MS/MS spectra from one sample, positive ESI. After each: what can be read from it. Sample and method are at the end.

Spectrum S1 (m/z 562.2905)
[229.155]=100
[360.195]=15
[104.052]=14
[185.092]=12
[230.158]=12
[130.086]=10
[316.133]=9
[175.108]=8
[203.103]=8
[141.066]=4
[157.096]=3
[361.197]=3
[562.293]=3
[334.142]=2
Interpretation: Likely formula C24H43N5O8S ([M+H]+, ion C24H44N5O8S+). RT = 2.5 min.
Peak assignments: 562.293 = precursor; 316.133 = C13H22N3O4S+; 229.155 = C11H21N2O3+; 203.103 = C8H15N2O4+; 185.092 = C8H13N2O3+; 175.108 = C7H15N2O3+; 130.086 = C6H12NO2+; 104.052 = C4H10NS+

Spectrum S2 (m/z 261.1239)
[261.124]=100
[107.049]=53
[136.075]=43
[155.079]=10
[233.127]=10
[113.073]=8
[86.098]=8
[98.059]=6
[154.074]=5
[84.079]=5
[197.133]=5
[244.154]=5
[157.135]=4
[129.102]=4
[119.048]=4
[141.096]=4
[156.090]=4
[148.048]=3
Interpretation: Composition C14H17N2O3+; not identified further. Class: Carboxylic acids and derivatives. May be an in-source fragment. RT = 1.4 min.
Peak assignments: 261.124 = precursor; 233.127 = C13H17N2O2+ (CO lost); 136.075 = C8H10NO+ (C6H7NO2 lost); 129.102 = C6H13N2O+ (C8H4O2 lost); 119.048 = C8H7O+ (C6H10N2O2 lost); 107.049 = C7H7O+ (C7H10N2O2 lost); 98.059 = C5H8NO+ (C9H9NO2 lost)

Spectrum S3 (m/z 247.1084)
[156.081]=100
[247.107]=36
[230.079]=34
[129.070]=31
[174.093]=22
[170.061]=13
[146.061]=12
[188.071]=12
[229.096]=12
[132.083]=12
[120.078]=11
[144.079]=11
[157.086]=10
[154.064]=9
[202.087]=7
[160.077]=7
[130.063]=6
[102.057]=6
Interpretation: Composition C13H15N2O3+; not identified further. RT = 1.4 min.
Peak assignments: 247.107 = precursor; 230.079 = C13H12NO3+ (NH3 lost); 229.096 = C13H13N2O2+ (H2O lost); 202.087 = C12H12NO2+ (CH3NO lost); 188.071 = C11H10NO2+ (C2H5NO lost); 174.093 = C11H12NO+ (C2H3NO2 lost); 170.061 = C11H8NO+ (C2H7NO2 lost); 156.081 = C11H10N+ (C2H5NO3 lost); 154.064 = C11H8N+ (C2H7NO3 lost); 146.061 = C9H8NO+ (C4H7NO2 lost); 144.079 = C10H10N+ (C3H5NO3 lost); 130.063 = C9H8N+ (C4H7NO3 lost); 129.070 = C10H9+ (C3H6N2O3 lost)

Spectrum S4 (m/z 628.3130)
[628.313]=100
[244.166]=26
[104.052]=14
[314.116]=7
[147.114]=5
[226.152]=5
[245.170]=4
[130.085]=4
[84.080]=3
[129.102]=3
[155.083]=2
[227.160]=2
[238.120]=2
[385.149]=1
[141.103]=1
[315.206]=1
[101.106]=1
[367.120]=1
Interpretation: Likely formula C27H45N7O8S ([M+H]+, ion C27H46N7O8S+). RT = 1.6 min.
Structure candidates for C27H45N7O8S [M+H]+, most likely first: CSCCC(NC(=O)C(C)NC(=O)C1CCC(=O)N1)C(=O)NC(C)C(=O)N1CCCC1C(=O)NC(CCCCN)C(=O)O (in silico) (0.20); none of these (0.80)
Peak assignments: 628.313 = precursor; 315.206 = C19H27N2O2+; 244.166 = C11H22N3O3+; 227.160 = C9H19N6O+; 147.114 = C6H15N2O2+; 141.103 = C7H13N2O+; 130.085 = C6H12NO2+; 129.102 = C6H13N2O+; 104.052 = C4H10NS+; 84.080 = C5H10N+

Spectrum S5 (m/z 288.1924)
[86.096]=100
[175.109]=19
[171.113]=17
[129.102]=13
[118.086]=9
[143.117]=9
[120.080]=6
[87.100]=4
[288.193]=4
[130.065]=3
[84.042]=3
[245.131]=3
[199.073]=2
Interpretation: Likely formula C13H25N3O4 ([M+H]+, ion C13H26N3O4+). RT = 2.2 min.
Structure candidates for C13H25N3O4 [M+H]+, most likely first: Gly-Val-Leu, CC(C)CC(NC(=O)C(NC(=O)CN)C(C)C)C(=O)O (0.10); Gly-Leu-Val, CC(C)CC(NC(=O)CN)C(=O)NC(C(=O)O)C(C)C (0.08); Leu-Gly-Val, CC(C)CC(N)C(=O)NCC(=O)NC(C(=O)O)C(C)C (0.07); Gly-Ile-Val, CCC(C)C(NC(=O)CN)C(=O)NC(C(=O)O)C(C)C (0.06); Gly-Val-Ile, CCC(C)C(NC(=O)C(NC(=O)CN)C(C)C)C(=O)O (0.05); none of these (0.64)
Peak assignments: 288.193 = precursor; 175.109 = C7H15N2O3+ (C6H11NO lost); 171.113 = C8H15N2O2+ (C5H11NO2 lost); 143.117 = C7H15N2O+ (C6H11NO3 lost); 129.102 = C6H13N2O+ (C7H13NO3 lost); 120.080 = C8H10N+ (C5H16N2O4 lost); 118.086 = C5H12NO2+ (C8H14N2O2 lost); 86.096 = C5H12N+

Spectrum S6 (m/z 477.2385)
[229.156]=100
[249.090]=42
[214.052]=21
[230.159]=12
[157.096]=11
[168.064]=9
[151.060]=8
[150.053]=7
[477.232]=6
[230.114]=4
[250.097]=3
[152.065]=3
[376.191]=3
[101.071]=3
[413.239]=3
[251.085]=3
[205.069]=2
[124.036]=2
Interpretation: Composition C20H37N4O7S+; not identified further. Class: Polypeptides. RT = 1.8 min.
Peak assignments: 477.232 = precursor; 229.156 = C11H21N2O3+; 214.052 = C9H12NO3S+; 168.064 = C8H10NO3+; 157.096 = C7H13N2O2+

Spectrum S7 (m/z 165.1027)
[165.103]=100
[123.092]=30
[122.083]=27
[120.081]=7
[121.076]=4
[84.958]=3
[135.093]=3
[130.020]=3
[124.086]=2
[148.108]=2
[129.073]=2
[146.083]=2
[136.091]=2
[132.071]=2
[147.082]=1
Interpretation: Likely formula C9H12N2O ([M+H]+, ion C9H13N2O+). RT = 2.1 min.
Peak assignments: 165.103 = precursor; 123.092 = C7H11N2+ (C2H2O lost); 121.076 = C7H9N2+ (C2H4O lost); 120.081 = C8H10N+ (CH3NO lost)

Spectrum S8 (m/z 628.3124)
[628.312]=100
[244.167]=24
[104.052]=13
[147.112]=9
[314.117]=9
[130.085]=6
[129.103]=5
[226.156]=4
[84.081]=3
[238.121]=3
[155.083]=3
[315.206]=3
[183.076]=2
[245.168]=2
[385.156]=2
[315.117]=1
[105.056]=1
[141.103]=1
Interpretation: Likely formula C27H45N7O8S ([M+H]+, ion C27H46N7O8S+). RT = 1.6 min.
Structure candidates for C27H45N7O8S [M+H]+, most likely first: CSCCC(NC(=O)C(C)NC(=O)C1CCC(=O)N1)C(=O)NC(C)C(=O)N1CCCC1C(=O)NC(CCCCN)C(=O)O (in silico) (0.20); none of these (0.80)
Peak assignments: 628.312 = precursor; 315.206 = C19H27N2O2+; 226.156 = C11H20N3O2+; 183.076 = C8H11N2O3+; 147.112 = C6H15N2O2+; 141.103 = C7H13N2O+; 130.085 = C6H12NO2+; 129.103 = C6H13N2O+; 104.052 = C4H10NS+; 84.081 = C5H10N+

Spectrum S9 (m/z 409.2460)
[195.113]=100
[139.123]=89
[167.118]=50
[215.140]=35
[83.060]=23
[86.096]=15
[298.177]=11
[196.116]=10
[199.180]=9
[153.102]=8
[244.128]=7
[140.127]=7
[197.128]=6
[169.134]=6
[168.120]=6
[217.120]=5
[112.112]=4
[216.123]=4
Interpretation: Likely formula C20H32N4O5 ([M+H]+, ion C20H33N4O5+). RT = 2.4 min.
Structure candidates for C20H32N4O5 [M+H]+, most likely first: CC(C)C(NC(=O)C1CCCN1C(=O)C1CCCN1C(=O)C1CCCN1)C(=O)O (in silico) (0.07); CC(C)C(NC(=O)C1CCCN1C(=O)C1CCCN1)C(=O)N1CCCC1C(=O)O (in silico) (0.05); none of these (0.88)
Peak assignments: 244.128 = C10H18N3O4+ (C10H15NO lost); 215.140 = C10H19N2O3+ (C10H14N2O2 lost); 199.180 = C11H23N2O+; 197.128 = C10H17N2O2+; 195.113 = C10H15N2O2+; 169.134 = C9H17N2O+; 167.118 = C9H15N2O+; 153.102 = C8H13N2O+; 139.123 = C8H15N2+; 112.112 = C7H14N+; 86.096 = C5H12N+; 83.060 = C4H7N2+

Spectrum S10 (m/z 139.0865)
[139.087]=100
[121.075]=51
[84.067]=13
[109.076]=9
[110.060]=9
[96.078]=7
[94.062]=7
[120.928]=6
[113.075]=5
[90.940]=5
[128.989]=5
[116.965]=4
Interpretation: Composition C7H11N2O+; not identified further. RT = 1.9 min.
Peak assignments: 139.087 = precursor; 121.075 = C7H9N2+ (H2O lost); 110.060 = C6H8NO+ (CH3N lost); 109.076 = C6H9N2+ (CH2O lost)

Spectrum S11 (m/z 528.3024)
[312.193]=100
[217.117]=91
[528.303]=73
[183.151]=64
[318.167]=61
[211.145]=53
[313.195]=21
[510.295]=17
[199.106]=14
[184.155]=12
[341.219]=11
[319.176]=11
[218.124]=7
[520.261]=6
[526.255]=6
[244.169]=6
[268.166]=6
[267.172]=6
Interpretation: Likely formula C24H41N5O8 ([M+H]+, ion C24H42N5O8+). RT = 1.9 min.
Structure candidates for C24H41N5O8 [M+H]+, most likely first: CCC(C)C(NC(=O)C1CCCN1)C(=O)NC(C(=O)N1CCCC1C(=O)NC(C(=O)O)C(C)O)C(C)O (in silico) (0.08); CC(C)CC(NC(=O)C1CCCN1)C(=O)NC(C(=O)N1CCCC1C(=O)NC(C(=O)O)C(C)O)C(C)O (in silico) (0.05); none of these (0.87)
Peak assignments: 528.303 = precursor; 510.295 = C24H40N5O7+ (H2O lost); 312.193 = C15H26N3O4+; 244.169 = C16H22NO+; 218.124 = C7H16N5O3+; 217.117 = C9H17N2O4+; 211.145 = C11H19N2O2+; 199.106 = C9H15N2O3+

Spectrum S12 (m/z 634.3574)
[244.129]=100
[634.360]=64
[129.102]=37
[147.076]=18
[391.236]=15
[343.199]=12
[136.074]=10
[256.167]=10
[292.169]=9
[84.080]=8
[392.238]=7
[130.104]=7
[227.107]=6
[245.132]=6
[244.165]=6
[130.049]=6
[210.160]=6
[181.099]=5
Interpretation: Likely formula C30H47N7O8 ([M+H]+, ion C30H48N7O8+). RT = 1.9 min.
Structure candidates for C30H47N7O8 [M+H]+, most likely first: CC(C)C(NC(=O)C(CCCCN)NC(=O)C(N)Cc1ccc(O)cc1)C(=O)N1CCCC1C(=O)NC(CCC(N)=O)C(=O)O (in silico) (0.21); CC(C)C(NC(=O)C(Cc1ccc(O)cc1)NC(=O)C(N)CCCCN)C(=O)N1CCCC1C(=O)NC(CCC(N)=O)C(=O)O (in silico) (0.04); none of these (0.75)
Peak assignments: 634.360 = precursor; 292.169 = C20H22NO+; 244.165 = C11H22N3O3+; 227.107 = C15H15O2+; 210.160 = C11H20N3O+; 181.099 = C14H13+; 147.076 = C5H11N2O3+; 130.049 = C5H8NO3+; 129.102 = C6H13N2O+; 84.080 = C5H10N+

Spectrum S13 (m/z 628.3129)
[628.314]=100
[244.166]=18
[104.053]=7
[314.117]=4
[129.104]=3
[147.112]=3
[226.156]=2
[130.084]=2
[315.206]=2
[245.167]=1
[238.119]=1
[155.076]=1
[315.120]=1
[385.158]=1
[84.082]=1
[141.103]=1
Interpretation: Likely formula C27H45N7O8S ([M+H]+, ion C27H46N7O8S+). RT = 1.6 min.
Structure candidates for C27H45N7O8S [M+H]+, most likely first: CSCCC(NC(=O)C(C)NC(=O)C1CCC(=O)N1)C(=O)NC(C)C(=O)N1CCCC1C(=O)NC(CCCCN)C(=O)O (in silico) (0.20); none of these (0.80)
Peak assignments: 628.314 = precursor; 385.158 = C17H25N2O8+; 244.166 = C11H22N3O3+; 238.119 = C11H16N3O3+; 226.156 = C11H20N3O2+; 147.112 = C6H15N2O2+; 104.053 = C4H10NS+

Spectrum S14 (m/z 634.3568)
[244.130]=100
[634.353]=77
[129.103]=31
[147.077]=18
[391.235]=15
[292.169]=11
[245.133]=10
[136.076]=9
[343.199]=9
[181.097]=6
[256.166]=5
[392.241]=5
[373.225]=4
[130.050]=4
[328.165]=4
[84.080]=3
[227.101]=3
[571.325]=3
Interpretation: Likely formula C30H47N7O8 ([M+H]+, ion C30H48N7O8+). RT = 1.9 min.
Structure candidates for C30H47N7O8 [M+H]+, most likely first: CC(C)C(NC(=O)C(CCCCN)NC(=O)C(N)Cc1ccc(O)cc1)C(=O)N1CCCC1C(=O)NC(CCC(N)=O)C(=O)O (in silico) (0.21); CC(C)C(NC(=O)C(Cc1ccc(O)cc1)NC(=O)C(N)CCCCN)C(=O)N1CCCC1C(=O)NC(CCC(N)=O)C(=O)O (in silico) (0.04); none of these (0.75)
Peak assignments: 634.353 = precursor; 292.169 = C20H22NO+; 256.166 = C12H22N3O3+; 181.097 = C9H13N2O2+; 147.077 = C5H11N2O3+; 136.076 = C8H10NO+; 130.050 = C5H8NO3+; 129.103 = C6H13N2O+

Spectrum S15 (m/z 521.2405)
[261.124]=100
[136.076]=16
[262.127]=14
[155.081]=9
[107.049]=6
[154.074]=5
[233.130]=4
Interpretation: Composition C28H33N4O6+; not identified further. RT = 1.4 min.
Peak assignments: 155.081 = C7H11N2O2+; 136.076 = C8H10NO+; 107.049 = C7H7O+

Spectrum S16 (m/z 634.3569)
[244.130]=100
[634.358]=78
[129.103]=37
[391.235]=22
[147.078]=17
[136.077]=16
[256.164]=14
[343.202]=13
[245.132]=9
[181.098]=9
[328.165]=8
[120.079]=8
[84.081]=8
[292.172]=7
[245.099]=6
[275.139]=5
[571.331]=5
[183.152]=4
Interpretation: Likely formula C30H47N7O8 ([M+H]+, ion C30H48N7O8+). RT = 1.9 min.
Structure candidates for C30H47N7O8 [M+H]+, most likely first: CC(C)C(NC(=O)C(CCCCN)NC(=O)C(N)Cc1ccc(O)cc1)C(=O)N1CCCC1C(=O)NC(CCC(N)=O)C(=O)O (in silico) (0.12); CC(C)C(NC(=O)C(Cc1ccc(O)cc1)NC(=O)C(N)CCCCN)C(=O)N1CCCC1C(=O)NC(CCC(N)=O)C(=O)O (in silico) (0.03); none of these (0.85)
Peak assignments: 634.358 = precursor; 328.165 = C18H22N3O3+; 275.139 = C15H19N2O3+; 256.164 = C12H22N3O3+; 181.098 = C9H13N2O2+; 136.077 = C8H10NO+; 129.103 = C6H13N2O+; 120.079 = C8H10N+; 84.081 = C5H10N+

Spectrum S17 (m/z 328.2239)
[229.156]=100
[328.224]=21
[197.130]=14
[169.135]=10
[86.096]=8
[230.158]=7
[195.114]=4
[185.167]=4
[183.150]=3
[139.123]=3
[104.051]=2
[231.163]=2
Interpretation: Likely formula C16H29N3O4 ([M+H]+, ion C16H30N3O4+). Class: Carboxylic acids and derivatives. RT = 2.3 min.
Structure candidates for C16H29N3O4 [M+H]+, most likely first: Diprotin B, CC(C)CC(NC(=O)C1CCCN1C(=O)C(N)C(C)C)C(=O)O (0.50); CCC(C)C(NC(=O)C1CCCN1C(=O)C(N)C(C)C)C(=O)O (0.31); none of these (0.19)
Peak assignments: 328.224 = precursor; 229.156 = C11H21N2O3+ (C5H9NO lost); 197.130 = C10H17N2O2+ (C6H13NO2 lost); 195.114 = C10H15N2O2+ (C6H15NO2 lost); 169.135 = C9H17N2O+ (C7H13NO3 lost); 86.096 = C5H12N+

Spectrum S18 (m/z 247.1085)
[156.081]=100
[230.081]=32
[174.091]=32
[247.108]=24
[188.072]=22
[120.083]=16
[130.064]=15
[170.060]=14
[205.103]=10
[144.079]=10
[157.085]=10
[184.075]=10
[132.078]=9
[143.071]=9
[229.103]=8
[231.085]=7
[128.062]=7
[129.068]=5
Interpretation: Composition C13H15N2O3+; not identified further. RT = 1.4 min.
Peak assignments: 247.108 = precursor; 230.081 = C13H12NO3+ (NH3 lost); 188.072 = C11H10NO2+ (C2H5NO lost); 184.075 = C12H10NO+ (CH5NO2 lost); 174.091 = C11H12NO+ (C2H3NO2 lost); 170.060 = C11H8NO+ (C2H7NO2 lost); 156.081 = C11H10N+ (C2H5NO3 lost); 143.071 = C7H11O3+ (C6H4N2 lost); 130.064 = C9H8N+ (C4H7NO3 lost); 129.068 = C10H9+ (C3H6N2O3 lost)

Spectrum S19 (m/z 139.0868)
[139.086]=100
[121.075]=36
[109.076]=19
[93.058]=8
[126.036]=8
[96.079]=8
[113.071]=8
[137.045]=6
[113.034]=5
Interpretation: Composition C7H11N2O+; not identified further. RT = 1.5 min.
Structure candidates for C7H10N2O [M+H]+, most likely first: 4-(hydroxymethyl)phenylhydrazine, NNc1ccc(CO)cc1 (0.27); 5,6-dihydro-4H-pyrrolo[2,1-e]pyrazol-3-ylmethanol, OCc1cnn2c1CCC2 (0.04); 3-(2-methyl-1H-imidazol-5-yl)prop-2-en-1-ol, Cc1ncc(C=CCO)[nH]1 (0.03); none of these (0.66)
Peak assignments: 139.086 = precursor; 121.075 = C7H9N2+ (H2O lost); 113.071 = C5H9N2O+ (C2H2 lost); 109.076 = C6H9N2+ (CH2O lost); 96.079 = C6H10N+ (HNCO lost)

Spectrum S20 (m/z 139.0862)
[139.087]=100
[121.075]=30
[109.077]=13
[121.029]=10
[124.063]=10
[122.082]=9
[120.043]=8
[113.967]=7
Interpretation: Likely formula C7H10N2O ([M+H]+, ion C7H11N2O+). RT = 1.9 min.
Structure candidates for C7H10N2O [M+H]+, most likely first: 5,6-diaminobicyclo[2.2.1]hepta-2,4-dien-1-ol, NC1=C2C=CC(O)(C2)C1N (0.05); CCc1cncc(CO)n1 (in silico) (0.05); N-(6-imino-2-methylcyclohexa-1,3-dien-1-yl)hydroxylamine, CC1=C(NO)C(=N)CC=C1 (0.05); none of these (0.85)
Peak assignments: 139.087 = precursor; 121.075 = C7H9N2+ (H2O lost); 109.077 = C6H9N2+ (CH2O lost)

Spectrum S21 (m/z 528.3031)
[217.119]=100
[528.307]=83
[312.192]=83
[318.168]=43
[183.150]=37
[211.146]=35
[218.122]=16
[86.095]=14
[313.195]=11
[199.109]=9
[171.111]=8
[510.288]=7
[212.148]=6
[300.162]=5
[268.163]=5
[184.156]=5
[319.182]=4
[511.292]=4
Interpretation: Likely formula C24H41N5O8 ([M+H]+, ion C24H42N5O8+). RT = 1.9 min.
Structure candidates for C24H41N5O8 [M+H]+, most likely first: CCC(C)C(NC(=O)C1CCCN1)C(=O)NC(C(=O)N1CCCC1C(=O)NC(C(=O)O)C(C)O)C(C)O (in silico) (0.08); CC(C)CC(NC(=O)C1CCCN1)C(=O)NC(C(=O)N1CCCC1C(=O)NC(C(=O)O)C(C)O)C(C)O (in silico) (0.05); none of these (0.87)
Peak assignments: 528.307 = precursor; 510.288 = C24H40N5O7+ (H2O lost); 319.182 = C21H23N2O+; 312.192 = C15H26N3O4+; 300.162 = C11H26NO8+; 217.119 = C9H17N2O4+; 211.146 = C16H19+; 199.109 = C9H15N2O3+; 183.150 = C10H19N2O+; 171.111 = C8H15N2O2+; 86.095 = C5H12N+

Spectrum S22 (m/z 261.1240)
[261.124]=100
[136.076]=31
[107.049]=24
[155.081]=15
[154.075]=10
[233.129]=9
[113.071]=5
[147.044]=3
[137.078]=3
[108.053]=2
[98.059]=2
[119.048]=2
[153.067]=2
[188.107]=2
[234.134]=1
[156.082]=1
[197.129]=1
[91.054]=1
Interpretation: cyclo(tyrosyl-prolyl), C14H16N2O3, [M+H]+, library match (level 2). SMILES O=C1C(Cc2ccc(O)cc2)N=C(O)C2CCCN12. RT = 1.4 min.
Peak assignments: 261.124 = precursor; 233.129 = C13H17N2O2+ (CO lost); 188.107 = C12H14NO+ (C2H3NO2 lost); 155.081 = C7H11N2O2+ (piece *C1N=C(O)C2CCCN2C1=O); 153.067 = C7H9N2O2+ (piece *C1N=C(O)C2CCCN2C1=O); 147.044 = C9H7O2+ (C5H10N2O lost); 136.076 = C8H10NO+ tyrosine immonium; 119.048 = C8H7O+ (C6H10N2O2 lost); 113.071 = C5H9N2O+ (C9H8O2 lost); 107.049 = C7H7O+ hydroxybenzyl; 98.059 = C5H8NO+ (C9H9NO2 lost); 91.054 = C7H7+ benzyl/tropylium

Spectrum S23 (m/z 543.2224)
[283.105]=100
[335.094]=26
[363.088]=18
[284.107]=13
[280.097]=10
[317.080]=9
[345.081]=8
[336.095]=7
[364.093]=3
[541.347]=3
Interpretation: Composition C28H32N4NaO6+; not identified further. Class: Carboxylic acids and derivatives. RT = 1.6 min.
Peak assignments: 363.088 = C21H15O6+ (C7H17N4Na lost); 280.097 = C17H14NO3+

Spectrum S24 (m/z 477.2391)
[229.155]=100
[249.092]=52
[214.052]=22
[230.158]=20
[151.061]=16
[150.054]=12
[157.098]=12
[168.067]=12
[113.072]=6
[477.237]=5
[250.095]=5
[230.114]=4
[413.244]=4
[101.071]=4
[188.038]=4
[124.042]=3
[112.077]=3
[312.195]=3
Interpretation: Likely formula C20H36N4O7S ([M+H]+, ion C20H37N4O7S+). RT = 1.8 min.
Structure candidates for C20H36N4O7S [M+H]+, most likely first: CCC(C)C(NC(=O)C1CCCN1C(=O)C(CCS(C)=O)NC(=O)C(N)C(C)O)C(=O)O (in silico) (0.08); CC(C)CC(NC(=O)C1CCCN1C(=O)C(CCS(C)=O)NC(=O)C(N)C(C)O)C(=O)O (in silico) (0.03); none of these (0.89)
Peak assignments: 477.237 = precursor; 230.114 = C9H16N3O4+; 229.155 = C11H21N2O3+; 214.052 = C9H12NO3S+; 157.098 = C7H13N2O2+; 150.054 = C8H8NO2+

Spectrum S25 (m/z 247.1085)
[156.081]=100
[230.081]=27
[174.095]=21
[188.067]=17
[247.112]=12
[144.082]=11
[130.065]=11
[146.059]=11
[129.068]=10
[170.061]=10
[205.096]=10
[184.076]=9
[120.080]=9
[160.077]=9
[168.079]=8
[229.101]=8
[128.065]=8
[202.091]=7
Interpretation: Composition C13H15N2O3+; not identified further. RT = 1.4 min.
Peak assignments: 230.081 = C13H12NO3+ (NH3 lost); 205.096 = C11H13N2O2+ (C2H2O lost); 184.076 = C12H10NO+ (CH5NO2 lost); 170.061 = C11H8NO+ (C2H7NO2 lost); 168.079 = C12H10N+ (CH5NO3 lost); 156.081 = C11H10N+ (C2H5NO3 lost); 146.059 = C9H8NO+ (C4H7NO2 lost); 144.082 = C10H10N+ (C3H5NO3 lost); 130.065 = C9H8N+ (C4H7NO3 lost); 129.068 = C10H9+ (C3H6N2O3 lost); 120.080 = C8H10N+ (C5H5NO3 lost)

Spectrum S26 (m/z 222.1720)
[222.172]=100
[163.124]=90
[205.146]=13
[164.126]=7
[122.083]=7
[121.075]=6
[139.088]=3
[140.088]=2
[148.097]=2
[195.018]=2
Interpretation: Likely formula C11H19N5 ([M+H]+, ion C11H20N5+). RT = 1.9 min.
Peak assignments: 222.172 = precursor; 205.146 = C11H17N4+ (NH3 lost); 163.124 = C10H15N2+ (CH5N3 lost); 121.075 = C7H9N2+ (C4H11N3 lost)

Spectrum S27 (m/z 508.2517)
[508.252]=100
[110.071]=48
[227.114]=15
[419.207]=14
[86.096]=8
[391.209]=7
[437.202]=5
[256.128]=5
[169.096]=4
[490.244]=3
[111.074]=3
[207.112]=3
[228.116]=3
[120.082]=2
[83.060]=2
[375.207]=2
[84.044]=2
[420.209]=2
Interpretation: Likely formula C22H33N7O7 ([M+H]+, ion C22H34N7O7+). RT = 2.2 min.
Structure candidates for C22H33N7O7 [M+H]+, most likely first: CCC(C)C(NC(=O)CNC(=O)C1CCC(=O)N1)C(=O)NC(Cc1cnc[nH]1)C(=O)NC(C)C(=O)O (in silico) (0.21); none of these (0.79)
Peak assignments: 508.252 = precursor; 490.244 = C22H32N7O6+ (H2O lost); 437.202 = C20H29N4O7+ (C2H5N3 lost); 391.209 = C18H27N6O4+ (C4H7NO3 lost); 227.114 = C9H15N4O3+; 207.112 = C11H15N2O2+; 169.096 = C8H13N2O2+; 110.071 = C5H8N3+; 86.096 = C5H12N+; 84.044 = C4H6NO+; 83.060 = C4H7N2+

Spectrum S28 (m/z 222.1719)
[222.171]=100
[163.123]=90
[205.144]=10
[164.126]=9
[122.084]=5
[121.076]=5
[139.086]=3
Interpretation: Likely formula C11H19N5 ([M+H]+, ion C11H20N5+). RT = 1.9 min.
Peak assignments: 222.171 = precursor; 205.144 = C11H17N4+ (NH3 lost); 163.123 = C10H15N2+ (CH5N3 lost); 121.076 = C7H9N2+ (C4H11N3 lost)

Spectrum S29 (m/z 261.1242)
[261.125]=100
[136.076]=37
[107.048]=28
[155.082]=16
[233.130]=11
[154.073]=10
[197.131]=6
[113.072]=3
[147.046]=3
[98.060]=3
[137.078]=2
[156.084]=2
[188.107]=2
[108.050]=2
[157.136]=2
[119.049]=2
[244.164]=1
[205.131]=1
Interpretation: Tentative: cyclo(tyrosyl-prolyl) (C14H16N2O3, [M+H]+), O=C1C(Cc2ccc(O)cc2)N=C(O)C2CCCN12, or a close isomer. RT = 1.4 min.
Peak assignments: 261.125 = precursor; 188.107 = C12H14NO+ (C2H3NO2 lost); 155.082 = C7H11N2O2+ (C7H6O lost); 136.076 = C8H10NO+ (C6H7NO2 lost); 119.049 = C8H7O+ (C6H10N2O2 lost); 113.072 = C5H9N2O+ (C9H8O2 lost); 107.048 = C7H7O+ (C7H10N2O2 lost); 98.060 = C5H8NO+ (C9H9NO2 lost)

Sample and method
Organism: Enterococcus faecium
Acquired on: maXis 4G
Study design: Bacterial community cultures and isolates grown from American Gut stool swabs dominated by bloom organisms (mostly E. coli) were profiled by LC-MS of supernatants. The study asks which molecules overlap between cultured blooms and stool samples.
Extract: solid-phase extraction, methanol eluate
Material: culture supernatant
Medium: tryptic soy broth
Study: AMG Bloom Attack
